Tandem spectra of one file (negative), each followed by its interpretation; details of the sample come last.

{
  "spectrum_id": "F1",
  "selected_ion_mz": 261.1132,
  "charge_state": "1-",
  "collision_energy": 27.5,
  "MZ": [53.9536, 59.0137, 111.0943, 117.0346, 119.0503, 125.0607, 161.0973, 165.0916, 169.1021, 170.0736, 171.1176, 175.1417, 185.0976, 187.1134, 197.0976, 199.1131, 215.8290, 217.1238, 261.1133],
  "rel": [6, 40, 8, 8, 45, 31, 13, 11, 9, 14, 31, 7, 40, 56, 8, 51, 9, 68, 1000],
  "annotation": ["", "C2H3O2-", "", "C8H5O-", "C8H7O-", "C7H9O2-", "C11H13O-", "C10H13O2-", "C13H13-", "C12H10O-•", "C13H15-", "", "C13H13O-", "C13H15O-", "C14H13O-", "C14H15O-", "", "C14H17O2-", "C15H17O4- (precursor)"]
}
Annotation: The ion is C15H17O4-. (p = 0.99).

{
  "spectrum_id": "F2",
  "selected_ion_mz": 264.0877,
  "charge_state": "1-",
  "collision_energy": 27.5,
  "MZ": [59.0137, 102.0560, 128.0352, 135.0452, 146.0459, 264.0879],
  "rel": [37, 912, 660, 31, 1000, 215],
  "annotation": ["", "C4H8NO2-", "C5H6NO3-", "", "C5H8NO4- (piece *NC(CCC(=O)O)C(=O)O)", "C13H14NO5- (precursor)"]
}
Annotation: [M-H]- of C13H15NO5: N-Phenylacetylglutamic acid, O=C(O)CCC(NC(=O)Cc1ccccc1)C(=O)O. (p = 0.93).
Structure candidates for C13H15NO5 [M-H]-, most likely first: N-Phenylacetylglutamic acid, O=C(O)CCC(NC(=O)Cc1ccccc1)C(=O)O, p=93%; not listed, p=7%

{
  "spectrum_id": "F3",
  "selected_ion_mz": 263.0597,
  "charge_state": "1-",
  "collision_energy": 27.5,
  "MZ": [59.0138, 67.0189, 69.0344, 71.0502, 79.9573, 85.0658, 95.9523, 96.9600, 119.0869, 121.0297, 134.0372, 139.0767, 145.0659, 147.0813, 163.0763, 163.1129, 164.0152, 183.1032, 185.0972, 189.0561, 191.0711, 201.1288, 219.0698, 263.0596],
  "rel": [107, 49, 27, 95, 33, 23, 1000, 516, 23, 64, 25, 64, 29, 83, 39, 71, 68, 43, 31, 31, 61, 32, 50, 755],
  "annotation": ["C2H3O2-", "C4H3O-", "", "C4H7O-", "", "", "", "HO4S-", "", "C7H5O2-", "", "C8H11O2-", "", "", "", "", "", "C10H15O3-", "", "", "", "", "C9H15O4S-", "C10H15O6S- (precursor)"]
}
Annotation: C10H15O6S-; most likely C10H16O6S as [M-H]-. No structure assigned. (p = 0.94).
Structure candidates for C10H16O6S [M-H]-, most likely first: CC(=CC(=O)O)CCC=C(C)COS(=O)(=O)O (in silico), p=11%; not listed, p=89%

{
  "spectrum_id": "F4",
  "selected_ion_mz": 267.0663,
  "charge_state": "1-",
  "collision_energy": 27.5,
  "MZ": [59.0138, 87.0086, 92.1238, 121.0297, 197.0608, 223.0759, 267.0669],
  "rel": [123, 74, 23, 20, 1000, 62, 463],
  "annotation": ["C2H3O2-", "C3H3O3-", "", "", "C13H9O2-", "C15H11O2-", "C16H11O4- (precursor)"]
}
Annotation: C16H11O4-; most likely C16H12O4 as [M-H]-. No structure assigned. Likely class: Benzene and substituted derivatives. (p = 0.88).

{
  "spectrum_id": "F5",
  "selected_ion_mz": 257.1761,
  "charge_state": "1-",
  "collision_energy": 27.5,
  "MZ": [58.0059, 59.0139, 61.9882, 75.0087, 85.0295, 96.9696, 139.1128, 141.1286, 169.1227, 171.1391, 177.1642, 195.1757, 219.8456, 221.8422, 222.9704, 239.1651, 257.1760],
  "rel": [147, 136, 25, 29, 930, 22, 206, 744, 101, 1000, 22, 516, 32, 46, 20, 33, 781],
  "annotation": ["", "C2H3O2-", "", "", "C4H5O2-", "", "C9H15O-", "C9H17O-", "C10H17O2-", "C10H19O2-", "", "C13H23O-", "", "", "", "", "C14H25O4- (precursor)"]
}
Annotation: C14H25O4-; most likely C14H26O4 as [M-H]-. No structure assigned. (p = 0.94).

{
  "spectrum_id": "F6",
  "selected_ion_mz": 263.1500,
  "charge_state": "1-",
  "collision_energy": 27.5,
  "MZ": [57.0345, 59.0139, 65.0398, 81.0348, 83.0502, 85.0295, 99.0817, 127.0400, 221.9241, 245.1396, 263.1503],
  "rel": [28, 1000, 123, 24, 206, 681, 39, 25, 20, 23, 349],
  "annotation": ["", "C2H3O2-", "C5H5-", "", "C5H7O-", "C4H5O2-", "", "", "", "", "C12H23O6- (precursor)"]
}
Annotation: C12H23O6-; most likely C12H24O6 as [M-H]-. No structure assigned. (p = 0.94).

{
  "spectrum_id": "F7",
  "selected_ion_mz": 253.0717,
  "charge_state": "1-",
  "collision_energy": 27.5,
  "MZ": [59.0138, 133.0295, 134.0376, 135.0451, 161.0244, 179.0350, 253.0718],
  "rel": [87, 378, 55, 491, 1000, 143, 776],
  "annotation": ["C2H3O2-", "C8H5O2-", "", "C8H7O2-", "C9H5O3-", "C9H7O4-", "C12H13O6- (precursor)"]
}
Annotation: The ion is C12H13O6-. (p = 1.00).

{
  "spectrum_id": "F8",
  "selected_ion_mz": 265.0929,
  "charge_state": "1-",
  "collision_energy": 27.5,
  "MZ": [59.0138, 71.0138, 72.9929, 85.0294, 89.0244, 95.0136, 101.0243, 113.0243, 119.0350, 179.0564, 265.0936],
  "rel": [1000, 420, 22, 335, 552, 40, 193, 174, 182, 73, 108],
  "annotation": ["C2H3O2-", "C3H3O2-", "", "C4H5O2-", "C3H5O3-", "C5H3O2-", "C4H5O3-", "C5H5O3-", "C4H7O4-", "C6H11O6-", "C10H17O8- (precursor)"]
}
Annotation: C10H17O8-; most likely C10H18O8 as [M-H]-. No structure assigned. (p = 0.98).
Structure candidates for C10H18O8 [M-H]-, most likely first: CC(C)(OC1OC(CO)C(O)C(O)C1O)C(=O)O, p=23%; not listed, p=77%

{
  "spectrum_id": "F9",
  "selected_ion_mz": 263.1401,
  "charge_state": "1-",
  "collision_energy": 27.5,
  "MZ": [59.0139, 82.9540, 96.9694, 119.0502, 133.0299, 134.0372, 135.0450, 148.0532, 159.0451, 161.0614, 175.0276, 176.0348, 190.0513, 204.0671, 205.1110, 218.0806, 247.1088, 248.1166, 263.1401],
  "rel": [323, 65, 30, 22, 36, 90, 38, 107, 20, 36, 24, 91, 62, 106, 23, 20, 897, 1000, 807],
  "annotation": ["", "", "", "", "C8H5O2-", "", "C8H7O2-", "C9H8O2-•", "", "C10H9O2-", "", "C9H6NO3-", "C10H8NO3- (piece *NC(=O)C=Cc1ccc(O)c(OC)c1)", "C11H10NO3- (piece *CNC(=O)C=Cc1ccc(O)c(OC)c1)", "", "", "C13H15N2O3-", "C13H16N2O3-•", "C14H19N2O3- (precursor)"]
}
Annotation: Neutral formula C14H20N2O3 ([M-H]-); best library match Feruloylputrescine, SMILES COc1cc(C=CC(=O)NCCCCN)ccc1O. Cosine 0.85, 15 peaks.

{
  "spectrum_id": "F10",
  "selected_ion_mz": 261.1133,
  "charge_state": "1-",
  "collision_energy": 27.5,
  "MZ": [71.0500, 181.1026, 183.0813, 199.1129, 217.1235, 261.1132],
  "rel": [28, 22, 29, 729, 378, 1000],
  "annotation": ["", "", "", "C14H15O-", "C14H17O2-", "C15H17O4- (precursor)"]
}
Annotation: The ion is C15H17O4-. (p = 1.00).

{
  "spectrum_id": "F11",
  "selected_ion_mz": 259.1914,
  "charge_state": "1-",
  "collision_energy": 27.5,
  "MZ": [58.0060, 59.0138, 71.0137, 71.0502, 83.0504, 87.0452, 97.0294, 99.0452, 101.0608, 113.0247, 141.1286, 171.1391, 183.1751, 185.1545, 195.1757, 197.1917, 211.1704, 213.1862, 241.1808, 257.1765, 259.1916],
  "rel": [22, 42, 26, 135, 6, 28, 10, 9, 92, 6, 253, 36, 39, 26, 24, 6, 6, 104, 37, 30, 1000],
  "annotation": ["", "C2H3O2-", "C3H3O2-", "C4H7O-", "", "C4H7O2-", "", "", "C5H9O2-", "", "C9H17O-", "C10H19O2-", "C12H23O-", "C11H21O2-", "C13H23O-", "", "", "C13H25O2-", "C14H25O3-", "", "C14H27O4- (precursor)"]
}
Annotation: The ion is C14H27O4-. Likely class: Fatty Acyls. (p = 1.00).

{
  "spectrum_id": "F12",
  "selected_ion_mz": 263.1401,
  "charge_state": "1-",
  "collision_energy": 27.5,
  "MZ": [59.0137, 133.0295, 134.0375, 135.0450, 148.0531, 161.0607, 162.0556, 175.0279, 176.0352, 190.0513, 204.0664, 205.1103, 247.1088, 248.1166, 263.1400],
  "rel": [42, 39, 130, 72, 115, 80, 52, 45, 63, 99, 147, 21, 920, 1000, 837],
  "annotation": ["", "C8H5O2-", "C8H6O2-•", "C8H7O2-", "C9H8O2-•", "C10H9O2-", "C9H8NO2-", "", "C9H6NO3-", "C10H8NO3- (piece *NC(=O)C=Cc1ccc(O)c(OC)c1)", "C11H10NO3- (piece *CNC(=O)C=Cc1ccc(O)c(OC)c1)", "", "C13H15N2O3-", "C13H16N2O3-•", "C14H19N2O3- (precursor)"]
}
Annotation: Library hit: Feruloylputrescine; C14H20N2O3; [M-H]-; COc1cc(C=CC(=O)NCCCCN)ccc1O.

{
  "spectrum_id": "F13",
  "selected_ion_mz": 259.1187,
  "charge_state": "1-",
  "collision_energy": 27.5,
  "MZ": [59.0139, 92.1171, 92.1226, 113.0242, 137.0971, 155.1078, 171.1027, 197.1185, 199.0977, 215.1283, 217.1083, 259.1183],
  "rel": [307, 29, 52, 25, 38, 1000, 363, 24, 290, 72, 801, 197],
  "annotation": ["C2H3O2-", "", "", "", "", "C9H15O2-", "C9H15O3-", "", "C10H15O4-", "C11H19O4-", "C10H17O5-", "C12H19O6- (precursor)"]
}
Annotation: The ion is C12H19O6-. (p = 1.00).

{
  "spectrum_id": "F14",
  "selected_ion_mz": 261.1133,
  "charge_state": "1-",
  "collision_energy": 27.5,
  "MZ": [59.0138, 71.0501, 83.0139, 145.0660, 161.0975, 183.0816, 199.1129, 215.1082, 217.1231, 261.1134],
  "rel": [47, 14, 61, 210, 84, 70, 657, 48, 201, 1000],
  "annotation": ["C2H3O2-", "", "", "C10H9O-", "C11H13O-", "C13H11O-", "C14H15O-", "C14H15O2-", "C14H17O2-", "C15H17O4- (precursor)"]
}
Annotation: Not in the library, but it fragments like Blennin B (CC1=C2CC(C)(C)CC2C(O)C2=C(C1)C(=O)OC2O) offset by -2.0157 = -H2. So [M-H]- of C15H18O4. The scaffold is a hypothesis. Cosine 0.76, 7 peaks.

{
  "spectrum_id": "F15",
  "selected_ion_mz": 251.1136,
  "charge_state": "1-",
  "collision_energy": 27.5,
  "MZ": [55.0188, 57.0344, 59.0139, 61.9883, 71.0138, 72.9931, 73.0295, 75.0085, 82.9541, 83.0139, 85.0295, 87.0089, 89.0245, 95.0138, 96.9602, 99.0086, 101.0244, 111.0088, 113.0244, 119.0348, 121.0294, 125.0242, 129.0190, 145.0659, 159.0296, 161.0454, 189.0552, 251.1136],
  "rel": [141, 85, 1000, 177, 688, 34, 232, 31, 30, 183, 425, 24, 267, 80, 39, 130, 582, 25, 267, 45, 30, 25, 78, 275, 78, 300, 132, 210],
  "annotation": ["C3H3O-", "C3H5O-", "C2H3O2-", "", "C3H3O2-", "", "C3H5O2-", "", "", "C4H3O2-", "C4H5O2-", "", "C3H5O3-", "C5H3O2-", "", "C4H3O3-", "C4H5O3-", "", "C5H5O3-", "C4H7O4-", "", "", "C5H5O4-", "", "", "C6H9O5-", "", "C10H19O7- (precursor)"]
}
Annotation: The ion is C10H19O7-. (p = 1.00).

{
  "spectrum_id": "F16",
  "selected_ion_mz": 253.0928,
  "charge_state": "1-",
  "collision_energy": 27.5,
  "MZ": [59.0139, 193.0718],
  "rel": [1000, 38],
  "annotation": ["C2H3O2-", ""]
}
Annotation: C9H17O8-; most likely C9H18O8 as [M-H]-. No structure assigned. (p = 0.91).

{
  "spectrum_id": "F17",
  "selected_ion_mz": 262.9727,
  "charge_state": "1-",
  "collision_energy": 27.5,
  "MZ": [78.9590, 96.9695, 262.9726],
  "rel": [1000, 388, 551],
  "annotation": ["O3P-", "H2O4P-", "C4H9O9P2- (precursor)"]
}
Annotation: C4H9O9P2-; most likely C4H10O9P2 as [M-H]-. No structure assigned. (p = 0.96).
Structure candidates for C4H10O9P2 [M-H]-, most likely first: O=P1(O)OCC(O)C(CO)OP(=O)(O)O1, p=6%; O=P(O)(O)OCC1OC1COP(=O)(O)O (in silico), p=5%; [(3S,4S)-4-phosphonooxyoxolan-3-yl] dihydrogen phosphate, O=P(O)(O)OC1COCC1OP(=O)(O)O, p=5%; not listed, p=84%

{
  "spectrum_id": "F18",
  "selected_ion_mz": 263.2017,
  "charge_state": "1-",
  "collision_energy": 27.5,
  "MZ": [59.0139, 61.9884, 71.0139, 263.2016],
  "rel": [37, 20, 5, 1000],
  "annotation": ["C2H3O2-", "", "C3H3O2-", "C17H27O2- (precursor)"]
}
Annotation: The ion is C17H27O2-. (p = 1.00).

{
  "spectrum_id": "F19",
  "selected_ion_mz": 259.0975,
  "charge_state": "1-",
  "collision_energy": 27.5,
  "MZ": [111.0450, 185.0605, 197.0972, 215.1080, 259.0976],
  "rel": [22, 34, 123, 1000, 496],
  "annotation": ["", "", "C14H13O-", "C14H15O2-", "C15H15O4- (precursor)"]
}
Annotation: C15H15O4-; most likely C15H16O4 as [M-H]-. No structure assigned. (p = 0.99).

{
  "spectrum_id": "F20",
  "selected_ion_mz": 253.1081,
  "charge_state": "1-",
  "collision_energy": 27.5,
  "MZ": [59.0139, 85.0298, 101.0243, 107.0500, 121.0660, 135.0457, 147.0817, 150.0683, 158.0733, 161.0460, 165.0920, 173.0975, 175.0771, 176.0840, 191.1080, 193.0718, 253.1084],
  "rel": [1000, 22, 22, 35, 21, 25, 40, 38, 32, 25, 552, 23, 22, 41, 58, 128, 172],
  "annotation": ["C2H3O2-", "", "", "", "", "", "C10H11O-", "", "", "", "C10H13O2-", "", "", "", "C12H15O2-", "", "C13H17O5- (precursor)"]
}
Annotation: C13H17O5-; most likely C13H18O5 as [M-H]-. No structure assigned. (p = 0.92).

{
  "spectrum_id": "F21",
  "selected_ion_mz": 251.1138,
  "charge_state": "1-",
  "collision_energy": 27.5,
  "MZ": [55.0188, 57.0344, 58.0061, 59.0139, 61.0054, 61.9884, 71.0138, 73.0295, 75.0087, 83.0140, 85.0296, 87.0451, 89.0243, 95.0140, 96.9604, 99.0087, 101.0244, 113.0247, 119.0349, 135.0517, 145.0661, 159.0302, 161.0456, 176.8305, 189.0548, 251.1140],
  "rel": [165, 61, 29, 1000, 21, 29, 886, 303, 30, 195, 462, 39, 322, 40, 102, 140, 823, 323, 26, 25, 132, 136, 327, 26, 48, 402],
  "annotation": ["C3H3O-", "C3H5O-", "", "C2H3O2-", "", "", "C3H3O2-", "C3H5O2-", "", "C4H3O2-", "C4H5O2-", "", "C3H5O3-", "C5H3O2-", "", "C4H3O3-", "C4H5O3-", "C5H5O3-", "", "", "", "", "C6H9O5-", "", "", "C10H19O7- (precursor)"]
}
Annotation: C10H19O7-; most likely C10H20O7 as [M-H]-. No structure assigned. (p = 0.98).

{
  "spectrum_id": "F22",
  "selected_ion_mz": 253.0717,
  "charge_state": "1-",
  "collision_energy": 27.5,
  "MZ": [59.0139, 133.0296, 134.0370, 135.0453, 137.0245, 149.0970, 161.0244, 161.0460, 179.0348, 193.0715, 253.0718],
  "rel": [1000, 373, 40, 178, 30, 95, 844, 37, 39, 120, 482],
  "annotation": ["C2H3O2-", "C8H5O2-", "", "C8H7O2-", "", "", "C9H5O3-", "", "", "", "C12H13O6- (precursor)"]
}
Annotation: C12H13O6-; most likely C12H14O6 as [M-H]-. No structure assigned. Likely class: Cinnamic acids and derivatives. (p = 0.96).
Structure candidates for C12H14O6 [M-H]-, most likely first: O=C(C=Cc1ccc(O)c(O)c1)OCC(O)CO, p=18%; O=C(C=Cc1ccc(O)c(O)c1)OC(CO)CO, p=14%; not listed, p=68%

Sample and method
Study organism: Zea mays
MS platform: Q Exactive
Project: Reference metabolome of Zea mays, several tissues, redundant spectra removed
